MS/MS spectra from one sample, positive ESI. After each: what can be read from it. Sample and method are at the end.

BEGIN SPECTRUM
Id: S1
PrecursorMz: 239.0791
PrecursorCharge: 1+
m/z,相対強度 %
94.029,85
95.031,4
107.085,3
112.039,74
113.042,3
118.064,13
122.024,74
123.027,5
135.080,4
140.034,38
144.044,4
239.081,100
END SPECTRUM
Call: C14H11N2O2+; most likely C14H10N2O2 as [M+H]+. No structure assigned. Confidence 0.96. Observed at 9.4 min.
Peak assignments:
  94.029 C5H4NO+
  112.039 C5H6NO2+
  118.064 C8H8N+
  122.024 C6H4NO2+
  144.044 C9H6NO+
  239.081 C14H11N2O2+ (precursor)
Candidates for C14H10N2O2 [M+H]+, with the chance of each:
  6-(1H-indole-3-carbonyl)-1H-pyridin-2-one, O=C(c1cccc(=O)[nH]1)c1c[nH]c2ccccc12, p=0.17
  N-(3-ethynylphenyl)-3-hydroxypyridine-2-carboxamide, C#Cc1cccc(NC(=O)c2ncccc2O)c1, p=0.06
  other, p=0.77

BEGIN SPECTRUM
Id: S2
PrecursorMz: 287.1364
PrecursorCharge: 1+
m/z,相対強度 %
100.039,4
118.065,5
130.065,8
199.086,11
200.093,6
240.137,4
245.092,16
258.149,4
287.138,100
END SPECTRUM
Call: Tentative composition C16H19N2O3+. Confidence 0.72. Observed at 9.1 min.
Peak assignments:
  100.039 C4H6NO2+
  118.065 C8H8N+
  130.065 C9H8N+
  199.086 C12H11N2O+
  200.093 C12H12N2O+•
  245.092 C13H13N2O3+
  287.138 C16H19N2O3+ (precursor)

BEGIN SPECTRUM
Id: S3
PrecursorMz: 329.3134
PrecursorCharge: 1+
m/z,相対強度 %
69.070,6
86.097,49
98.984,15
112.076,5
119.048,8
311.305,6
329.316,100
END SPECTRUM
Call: C19H41N2O2+; most likely C19H40N2O2 as [M+H]+. No structure assigned. Confidence 0.96. Observed at 9.4 min.
Peak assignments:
  69.070 C5H9+
  86.097 C5H12N+
  112.076 C6H10NO+
  311.305 C19H39N2O+
  329.316 C19H41N2O2+ (precursor)

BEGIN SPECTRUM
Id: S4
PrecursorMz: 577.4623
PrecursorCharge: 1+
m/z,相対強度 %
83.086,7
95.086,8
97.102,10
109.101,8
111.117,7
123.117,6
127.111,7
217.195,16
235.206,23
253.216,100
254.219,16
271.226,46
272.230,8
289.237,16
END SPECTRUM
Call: Composition C32H65O8+; not identified further. Confidence 1.00. Observed at 9.2 min.
Peak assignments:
  83.086 C6H11+
  95.086 C7H11+
  97.102 C7H13+
  109.101 C8H13+
  111.117 C8H15+
  123.117 C9H15+
  127.111 C8H15O+
  217.195 C16H25+
  235.206 C16H27O+
  253.216 C16H29O2+
  271.226 C16H31O3+
  289.237 C16H33O4+

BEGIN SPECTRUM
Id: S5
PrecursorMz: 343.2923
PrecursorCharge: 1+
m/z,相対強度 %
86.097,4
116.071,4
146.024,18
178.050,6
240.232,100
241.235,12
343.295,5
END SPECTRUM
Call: Composition C19H39N2O3+; not identified further. Confidence 1.00. Observed at 9.0 min.
Peak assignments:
  116.071 C5H10NO2+
  240.232 C15H30NO+
  343.295 C19H39N2O3+ (precursor)

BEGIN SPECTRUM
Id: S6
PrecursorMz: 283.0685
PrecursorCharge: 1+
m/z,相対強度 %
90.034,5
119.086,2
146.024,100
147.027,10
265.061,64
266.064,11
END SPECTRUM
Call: C15H11N2O4+; most likely C15H10N2O4 as [M+H]+. No structure assigned. Confidence 1.00. Observed at 9.8 min.
Peak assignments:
  90.034 C6H4N+
  265.061 C15H9N2O3+
Candidates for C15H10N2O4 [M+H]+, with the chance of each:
  2-(2,4-dioxo-1H-quinazolin-3-yl)benzoic acid, O=C(O)c1ccccc1-n1c(=O)[nH]c2ccccc2c1=O, p=0.48
  other, p=0.52

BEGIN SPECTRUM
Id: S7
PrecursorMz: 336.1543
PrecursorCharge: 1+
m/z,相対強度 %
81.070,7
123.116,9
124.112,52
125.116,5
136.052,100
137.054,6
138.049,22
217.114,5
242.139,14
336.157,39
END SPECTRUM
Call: Composition C19H23NNaO3+; not identified further. This ion alone may not settle the call. Confidence 0.97. Observed at 9.5 min.
Peak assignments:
  81.070 C6H9+
  123.116 C9H15+
  124.112 C8H14N+
  136.052 C8H8O2+•
  336.157 C19H23NNaO3+ (precursor)

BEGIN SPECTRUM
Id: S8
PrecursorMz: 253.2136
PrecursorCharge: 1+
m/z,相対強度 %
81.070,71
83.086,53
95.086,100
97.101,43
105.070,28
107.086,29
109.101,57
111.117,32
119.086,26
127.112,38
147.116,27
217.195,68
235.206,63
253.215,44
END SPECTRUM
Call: Composition C16H29O2+; not identified further. Confidence 1.00. Co-elutes with S4, which gives this ion as a fragment: possibly formed in the source. Observed at 9.2 min.
Peak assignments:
  81.070 C6H9+
  83.086 C6H11+
  95.086 C7H11+
  97.101 C7H13+
  105.070 C8H9+
  107.086 C8H11+
  109.101 C8H13+
  111.117 C8H15+
  119.086 C9H11+
  127.112 C8H15O+
  217.195 C16H25+
  235.206 C16H27O+
  253.215 C16H29O2+ (precursor)

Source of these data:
Species: Burkholderia
Mass spectrometer: impact
Preparation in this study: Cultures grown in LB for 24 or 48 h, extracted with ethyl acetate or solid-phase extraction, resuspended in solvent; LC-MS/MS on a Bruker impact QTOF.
Run details: medium: LB; extract: ethyl acetate; time: 48 h
Dataset: Burkholderia trimethoprim LB
